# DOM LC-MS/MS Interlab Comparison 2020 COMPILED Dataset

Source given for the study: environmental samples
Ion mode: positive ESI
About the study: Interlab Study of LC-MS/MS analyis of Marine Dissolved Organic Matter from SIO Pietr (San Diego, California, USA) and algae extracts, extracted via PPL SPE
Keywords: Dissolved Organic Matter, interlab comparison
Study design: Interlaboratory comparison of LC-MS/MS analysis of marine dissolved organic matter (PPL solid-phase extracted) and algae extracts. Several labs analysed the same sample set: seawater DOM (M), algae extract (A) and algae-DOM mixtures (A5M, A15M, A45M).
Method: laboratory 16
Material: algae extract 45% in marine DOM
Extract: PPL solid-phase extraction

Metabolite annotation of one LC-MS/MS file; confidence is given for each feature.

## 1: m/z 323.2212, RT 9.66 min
81.070 396 C6H9+
109.065 371 C7H9O+
119.085 330 C9H11+
131.085 326 C10H11+
145.101 353 C11H13+
147.080 338 C10H11O+
217.158 327 C15H21O+
273.184 999 C18H25O2+ (loss of CH6O2)
291.194 656 C18H27O3+ (loss of CH4O)
305.210 442 C19H29O3+ (loss of H2O)
Assignment: Ion formula C19H31O4+; adduct and structure open.

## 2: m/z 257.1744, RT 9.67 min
95.085 209 C7H11+
119.085 182 C9H11+
147.117 253 C11H15+
161.132 547 C12H17+ (loss of C2H8O4)
179.143 622 C12H19O+ (loss of C2H6O3)
189.127 225 C13H17O+ (loss of CH8O3)
197.132 200
207.138 999 C13H19O2+ (loss of CH6O2)
225.148 269 C13H21O3+ (loss of CH4O)
243.159 236 C13H23O4+ (loss of CH2)
Assignment: Ion formula C14H25O4+; adduct and structure open.

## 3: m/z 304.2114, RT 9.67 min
125.060 67 C7H9O2+
153.127 301 C10H17O+
159.117 47 C12H15+
177.127 138 C12H17O+
187.112 65 C13H15O+
195.138 61 C12H19O2+
205.122 233 C13H17O2+ (loss of C2H13NO3)
223.132 359 C13H19O3+ (loss of C2H11NO2)
241.143 999 C13H21O4+ (loss of C2H9NO)
255.158 309 C14H23O4+ (loss of CH7NO)
Assignment: Ion formula C15H30NO5+; adduct and structure open.

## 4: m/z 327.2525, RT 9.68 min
57.070 293 C4H9+
81.070 359 C6H9+
85.101 818 C6H13+
95.085 417 C7H11+
113.096 999 C7H13O+
121.101 540 C9H13+
139.112 428 C9H15O+
277.215 655 C18H29O2+ (loss of CH6O2)
295.226 334 C18H31O3+ (loss of CH4O)
309.242 286 C19H33O3+ (loss of H2O)
Assignment: Likely formula C19H34O4 ([M+H]+, ion C19H35O4+).

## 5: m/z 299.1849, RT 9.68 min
57.070 228 C4H9+
107.085 37
165.091 88 C10H13O2+
165.127 34
189.127 37
207.138 310 C13H19O2+ (loss of C3H8O3)
239.107 34
239.144 37
249.148 999 C15H21O3+ (loss of CH6O2)
281.174 303 C16H25O4+ (loss of H2O)
Assignment: Ion formula C16H27O5+; adduct and structure open.

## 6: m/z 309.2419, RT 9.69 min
67.054 208 C5H7+
71.085 203 C5H11+
81.070 256 C6H9+
93.070 208 C7H9+
95.085 234 C7H11+
99.080 226 C6H11O+
107.085 208 C8H11+
165.127 210 C11H17O+
277.215 999 C18H29O2+ (loss of CH4O)
309.240 464 C19H33O3+ precursor
Assignment: Level 3: related to FA 18:3;O, with +CH2 (+14.0157 Da). That gives C19H32O3 ([M+H]+). The link is tentative. Possibly an in-source product of 4.

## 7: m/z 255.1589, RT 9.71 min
81.070 155 C6H9+
97.065 166 C6H9O+
125.059 217 C7H9O2+
135.117 178 C10H15+
153.127 999 C10H17O+
177.127 355 C12H17O+ (loss of C2H6O3)
195.138 176 C12H19O2+ (loss of C2H4O2)
205.122 425 C13H17O2+ (loss of CH6O2)
223.132 400 C13H19O3+ (loss of CH4O)
241.143 650 C13H21O4+ (loss of CH2)
Assignment: Ion formula C14H23O4+; adduct and structure open.

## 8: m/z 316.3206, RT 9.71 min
57.070 118 C4H9+
70.065 33
71.085 83 C5H11+
74.060 21
85.101 55 C6H13+
88.075 146
106.086 256
134.081 17
256.263 48 C16H34NO+ (loss of C3H8O)
316.320 999 C19H42NO2+ precursor
Assignment: Ion formula C19H42NO2+; adduct and structure open.

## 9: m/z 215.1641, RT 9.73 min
57.034 959 C3H5O+
81.070 896 C6H9+
83.085 235 C6H11+
95.085 761 C7H11+
97.101 186 C7H13+
107.085 188 C8H11+
137.132 999 C10H17+ (loss of C2H6O3)
147.116 584 C11H15+ (loss of CH8O3)
155.143 163 C10H19O+ (loss of C2H4O2)
201.148 708 C11H21O3+ (loss of CH2)
Assignment: Ion formula C12H23O3+; adduct and structure open.

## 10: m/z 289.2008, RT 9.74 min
81.070 255 C6H9+
95.085 274 C7H11+
147.116 267 C11H15+
161.132 701 C12H17+
171.116 339 C13H15+
179.143 387 C12H19O+
189.127 582 C13H17O+
207.138 999 C13H19O2+ (loss of C2H10O3)
229.122 260
239.163 256 C14H23O3+ (loss of CH6O2)
Assignment: Likely formula C15H28O5 ([M+H]+, ion C15H29O5+).

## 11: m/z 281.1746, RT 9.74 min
57.070 179 C4H9+
107.085 126 C8H11+
117.054 46 C5H9O3+
165.091 106 C10H13O2+
165.127 63 C11H17O+
207.138 403 C13H19O2+ (loss of C3H6O2)
221.153 48 C14H21O2+ (loss of C2H4O2)
249.148 999 C15H21O3+ (loss of CH4O)
263.163 49 C16H23O3+ (loss of H2O)
281.174 264 C16H25O4+ precursor
Assignment: Ion formula C16H25O4+; adduct and structure open.

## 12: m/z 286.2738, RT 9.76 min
57.070 50 C4H9+
58.065 166 C3H8N+
69.070 20 C5H9+
71.085 31 C5H11+
81.070 20 C6H9+
118.086 247 C5H12NO2+
218.198 26
236.208 22
254.183 21
286.275 999 C17H36NO2+ precursor
Assignment: Ion formula C17H36NO2+; adduct and structure open.
Candidates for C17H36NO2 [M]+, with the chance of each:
2-carboxyethyl-dodecyl-dimethylazanium, CCCCCCCCCCCC[N+](C)(C)CCC(=O)O 10%
something else 90%
